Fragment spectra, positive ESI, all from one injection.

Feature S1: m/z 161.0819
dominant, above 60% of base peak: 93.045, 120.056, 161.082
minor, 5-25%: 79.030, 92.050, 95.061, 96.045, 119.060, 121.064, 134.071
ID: Composition C8H9N4+; not identified further. Confidence 0.97. Retention 0.0 min.
Peaks: 161.082 C8H9N4+ (precursor); 134.071 C7H8N3+; 121.064 C6H7N3+•; 120.056 C6H6N3+; 119.060 C7H7N2+; 95.061 C5H7N2+; 93.045 C5H5N2+; 92.050 C6H6N+; 79.030 C4H3N2+

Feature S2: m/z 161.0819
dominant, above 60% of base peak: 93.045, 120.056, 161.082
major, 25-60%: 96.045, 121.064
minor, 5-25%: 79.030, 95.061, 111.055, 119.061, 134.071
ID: Composition C8H9N4+; not identified further. Confidence 0.97. Retention 0.1 min.
Peaks: 161.082 C8H9N4+ (precursor); 134.071 C7H8N3+; 121.064 C6H7N3+•; 120.056 C6H6N3+; 119.061 C7H7N2+; 95.061 C5H7N2+; 93.045 C5H5N2+; 79.030 C4H3N2+

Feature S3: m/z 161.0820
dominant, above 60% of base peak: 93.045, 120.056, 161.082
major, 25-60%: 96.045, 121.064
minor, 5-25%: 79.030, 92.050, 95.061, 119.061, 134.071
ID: Composition C8H9N4+; not identified further. Confidence 1.00. Retention 0.2 min.
Peaks: 161.082 C8H9N4+ (precursor); 134.071 C7H8N3+; 121.064 C6H7N3+•; 120.056 C6H6N3+; 119.061 C7H7N2+; 95.061 C5H7N2+; 93.045 C5H5N2+; 92.050 C6H6N+; 79.030 C4H3N2+

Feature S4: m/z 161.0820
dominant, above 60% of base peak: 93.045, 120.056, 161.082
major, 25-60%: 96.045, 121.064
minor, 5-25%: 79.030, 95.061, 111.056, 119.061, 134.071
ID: Composition C8H9N4+; not identified further. Confidence 1.00. Retention 0.4 min.
Peaks: 161.082 C8H9N4+ (precursor); 134.071 C7H8N3+; 121.064 C6H7N3+•; 120.056 C6H6N3+; 119.061 C7H7N2+; 95.061 C5H7N2+; 93.045 C5H5N2+; 79.030 C4H3N2+

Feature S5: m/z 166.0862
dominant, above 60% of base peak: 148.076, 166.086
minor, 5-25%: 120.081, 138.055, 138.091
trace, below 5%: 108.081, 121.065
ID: Composition C9H12NO2+; not identified further. Confidence 1.00. Retention 0.9 min.
Peaks: 166.086 C9H12NO2+ (precursor); 148.076 C9H10NO+; 138.091 C8H12NO+; 138.055 C7H8NO2+; 120.081 C8H10N+

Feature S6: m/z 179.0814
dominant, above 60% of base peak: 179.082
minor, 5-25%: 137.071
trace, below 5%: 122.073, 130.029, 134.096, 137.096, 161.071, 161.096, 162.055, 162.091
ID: Composition C9H11N2O2+; not identified further. Confidence 0.99. Retention 1.0 min.
Peaks: 179.082 C9H11N2O2+ (precursor); 162.055 C9H8NO2+; 161.071 C9H9N2O+; 137.071 C7H9N2O+; 122.073 C8H10O+•

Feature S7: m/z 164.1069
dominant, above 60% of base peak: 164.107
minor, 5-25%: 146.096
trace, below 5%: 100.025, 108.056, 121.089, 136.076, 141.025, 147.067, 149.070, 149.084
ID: C10H14NO+; most likely C10H13NO as [M+H]+. No structure assigned. Confidence 0.91. Retention 1.0 min.
Peaks: 164.107 C10H14NO+ (precursor); 149.084 C9H11NO+•; 146.096 C10H12N+; 136.076 C8H10NO+

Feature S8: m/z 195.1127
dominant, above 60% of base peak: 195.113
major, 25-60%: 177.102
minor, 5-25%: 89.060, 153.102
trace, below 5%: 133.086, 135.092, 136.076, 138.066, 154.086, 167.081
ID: Composition C10H15N2O2+; not identified further. Confidence 0.99. Retention 1.1 min.
Possible structures for C10H14N2O2 [M+H]+ (probability): Laccarin, CC(O)=C1C(O)=NC2C1=NCCC2C, p=0.13; something else, p=0.87
Peaks: 195.113 C10H15N2O2+ (precursor); 177.102 C10H13N2O+; 167.081 C8H11N2O2+; 154.086 C8H12NO2+; 153.102 C8H13N2O+; 136.076 C8H10NO+; 135.092 C8H11N2+

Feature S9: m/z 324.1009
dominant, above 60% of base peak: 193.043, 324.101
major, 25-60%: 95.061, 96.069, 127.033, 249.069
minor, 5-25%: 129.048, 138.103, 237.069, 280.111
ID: Composition C14H18N3O4S+; not identified further. Confidence 0.93. Retention 1.1 min.
Peaks: 324.101 C14H18N3O4S+ (precursor); 249.069 C12H13N2O2S+; 237.069 C11H13N2O2S+; 193.043 C9H9N2OS+; 138.103 C7H12N3+; 129.048 C5H9N2S+; 127.033 C5H7N2S+; 95.061 C5H7N2+

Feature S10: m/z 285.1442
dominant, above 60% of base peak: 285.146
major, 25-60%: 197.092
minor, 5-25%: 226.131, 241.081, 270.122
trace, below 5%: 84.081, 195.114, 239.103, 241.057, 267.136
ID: Best structure, with high confidence: Palythene, CC=CNC1=C(OC)C(=NCC(=O)O)CC(O)(CO)C1 (C13H20N2O5, [M+H]+). Class: Carboxylic acids and derivatives. Confidence 0.96. Retention 1.1 min.
Possible structures for C13H20N2O5 [M+H]+ (probability): Palythene, CC=CNC1=C(OC)C(=NCC(=O)O)CC(O)(CO)C1, p=0.96; something else, p=0.04
Peaks: 285.146 C13H21N2O5+ (precursor); 270.122 C12H18N2O5+•; 239.103 C11H15N2O4+; 226.131 C11H18N2O3+•; 197.092 C9H13N2O3+; 195.114 C10H15N2O2+; 84.081 C5H10N+

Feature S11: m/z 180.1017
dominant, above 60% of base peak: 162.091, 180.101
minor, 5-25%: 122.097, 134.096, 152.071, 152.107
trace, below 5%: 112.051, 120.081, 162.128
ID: C10H14NO2+; most likely C10H13NO2 as [M+H]+. No structure assigned. Confidence 0.91. Retention 1.2 min.
Possible structures for C10H13NO2 [M+H]+ (probability): fusaric acid, CCCCc1ccc(C(=O)O)nc1, p=0.09; 3-(5-ethyl-2-pyridinyl)propanoic acid, CCc1ccc(CCC(=O)O)nc1, p=0.04; something else, p=0.87
Peaks: 180.101 C10H14NO2+ (precursor); 162.091 C10H12NO+; 152.107 C9H14NO+; 152.071 C8H10NO2+; 134.096 C9H12N+; 122.097 C8H12N+

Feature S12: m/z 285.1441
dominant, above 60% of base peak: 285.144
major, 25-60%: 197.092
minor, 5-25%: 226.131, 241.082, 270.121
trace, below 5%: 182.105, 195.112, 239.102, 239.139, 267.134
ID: Best structure, with high confidence: Palythene, CC=CNC1=C(OC)C(=NCC(=O)O)CC(O)(CO)C1 (C13H20N2O5, [M+H]+). Class: Carboxylic acids and derivatives. Confidence 0.96. Retention 1.2 min.
Possible structures for C13H20N2O5 [M+H]+ (probability): Palythene, CC=CNC1=C(OC)C(=NCC(=O)O)CC(O)(CO)C1, p=0.96; something else, p=0.04
Peaks: 285.144 C13H21N2O5+ (precursor); 270.121 C12H18N2O5+•; 267.134 C13H19N2O4+; 241.082 C10H13N2O5+; 226.131 C11H18N2O3+•; 197.092 C9H13N2O3+; 195.112 C10H15N2O2+

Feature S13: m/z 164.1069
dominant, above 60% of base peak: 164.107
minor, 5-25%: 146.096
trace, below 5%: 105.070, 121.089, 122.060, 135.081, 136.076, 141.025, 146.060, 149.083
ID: C10H14NO+; most likely C10H13NO as [M+H]+. No structure assigned. Confidence 0.73. Retention 1.2 min.
Peaks: 164.107 C10H14NO+ (precursor); 149.083 C9H11NO+•; 146.096 C10H12N+; 136.076 C8H10NO+; 135.081 C9H11O+; 122.060 C7H8NO+; 105.070 C8H9+

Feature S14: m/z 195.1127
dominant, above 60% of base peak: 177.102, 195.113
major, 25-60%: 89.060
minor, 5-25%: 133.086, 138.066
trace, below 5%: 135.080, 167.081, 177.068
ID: Composition C10H15N2O2+; not identified further. Confidence 0.99. Retention 1.3 min.
Possible structures for C10H14N2O2 [M+H]+ (probability): Laccarin, CC(O)=C1C(O)=NC2C1=NCCC2C, p=0.13; something else, p=0.87
Peaks: 195.113 C10H15N2O2+ (precursor); 177.102 C10H13N2O+

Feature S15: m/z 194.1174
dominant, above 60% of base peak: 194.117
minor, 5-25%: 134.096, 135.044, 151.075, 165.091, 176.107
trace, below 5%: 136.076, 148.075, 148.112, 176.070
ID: Composition C11H16NO2+; not identified further. Confidence 0.98. Retention 1.3 min.
Peaks: 194.117 C11H16NO2+ (precursor); 176.107 C11H14NO+; 165.091 C10H13O2+; 151.075 C9H11O2+; 148.112 C10H14N+; 148.075 C9H10NO+; 136.076 C8H10NO+; 135.044 C8H7O2+; 134.096 C9H12N+

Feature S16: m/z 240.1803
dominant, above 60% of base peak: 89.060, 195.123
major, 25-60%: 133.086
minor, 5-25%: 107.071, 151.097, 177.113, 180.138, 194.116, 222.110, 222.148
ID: C10H26NO5+; most likely C10H22O5 as [M+NH4]+. No structure assigned. Class: Organooxygen compounds. Confidence 0.91. Retention 1.4 min.
Possible structures for C10H22O5 [M+NH4]+ (probability): 3,6,9,12-Tetraoxatetradecan-1-ol, CCOCCOCCOCCOCCO, p=0.43; something else, p=0.57
Peaks: 195.123 C8H19O5+; 177.113 C8H17O4+; 151.097 C6H15O4+; 107.071 C4H11O3+; 89.060 C4H9O2+

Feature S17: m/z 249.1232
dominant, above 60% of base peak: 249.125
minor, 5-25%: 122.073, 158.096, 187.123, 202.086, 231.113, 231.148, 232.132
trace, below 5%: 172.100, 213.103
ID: C13H17N2O3+; most likely C13H16N2O3 as [M+H]+. No structure assigned. Confidence 0.86. Retention 1.4 min.
Peaks: 249.125 C13H17N2O3+ (precursor); 231.113 C13H15N2O2+; 213.103 C13H13N2O+; 202.086 C12H12NO2+; 187.123 C12H15N2+; 172.100 C11H12N2+•; 158.096 C11H12N+; 122.073 C8H10O+•

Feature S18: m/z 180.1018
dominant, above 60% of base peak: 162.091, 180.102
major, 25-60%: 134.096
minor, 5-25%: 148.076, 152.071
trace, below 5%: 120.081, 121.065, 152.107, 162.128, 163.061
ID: C10H14NO2+; most likely C10H13NO2 as [M+H]+. No structure assigned. Confidence 0.92. Retention 1.4 min.
Possible structures for C10H13NO2 [M+H]+ (probability): fusaric acid, CCCCc1ccc(C(=O)O)nc1, p=0.09; 3-(5-ethyl-2-pyridinyl)propanoic acid, CCc1ccc(CCC(=O)O)nc1, p=0.04; something else, p=0.87
Peaks: 180.102 C10H14NO2+ (precursor); 162.091 C10H12NO+; 152.107 C9H14NO+; 152.071 C8H10NO2+; 148.076 C9H10NO+; 134.096 C9H12N+; 121.065 C8H9O+

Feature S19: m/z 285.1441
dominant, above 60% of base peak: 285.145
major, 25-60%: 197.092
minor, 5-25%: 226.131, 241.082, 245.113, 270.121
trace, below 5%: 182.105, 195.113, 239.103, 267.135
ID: Best structure, with high confidence: Palythene, CC=CNC1=C(OC)C(=NCC(=O)O)CC(O)(CO)C1 (C13H20N2O5, [M+H]+). Class: Carboxylic acids and derivatives. Confidence 0.95. Retention 1.4 min.
Possible structures for C13H20N2O5 [M+H]+ (probability): Palythene, CC=CNC1=C(OC)C(=NCC(=O)O)CC(O)(CO)C1, p=0.95; something else, p=0.05
Peaks: 285.145 C13H21N2O5+ (precursor); 270.121 C12H18N2O5+•; 267.135 C13H19N2O4+; 245.113 C10H17N2O5+; 241.082 C10H13N2O5+; 239.103 C11H15N2O4+; 226.131 C11H18N2O3+•; 197.092 C9H13N2O3+; 195.113 C10H15N2O2+; 182.105 C9H14N2O2+•

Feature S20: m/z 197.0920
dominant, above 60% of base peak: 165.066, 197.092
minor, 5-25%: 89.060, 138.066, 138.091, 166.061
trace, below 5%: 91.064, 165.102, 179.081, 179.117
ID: Composition C9H13N2O3+; not identified further. Possibly formed in the source. Confidence 0.98. Retention 1.5 min.
Peaks: 197.092 C9H13N2O3+ (precursor); 179.081 C9H11N2O2+; 165.066 C8H9N2O2+; 138.091 C8H12NO+; 89.060 C4H9O2+

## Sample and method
Source given for the study: environmental samples
Acquired on: Q Exactive
This injection: setting: coastal seawater pier; time: 20 h; dose: 1 ng; material: seawater extracted on PPL resin; treatment: xenobiotic mix spike; storage ph: 7
Data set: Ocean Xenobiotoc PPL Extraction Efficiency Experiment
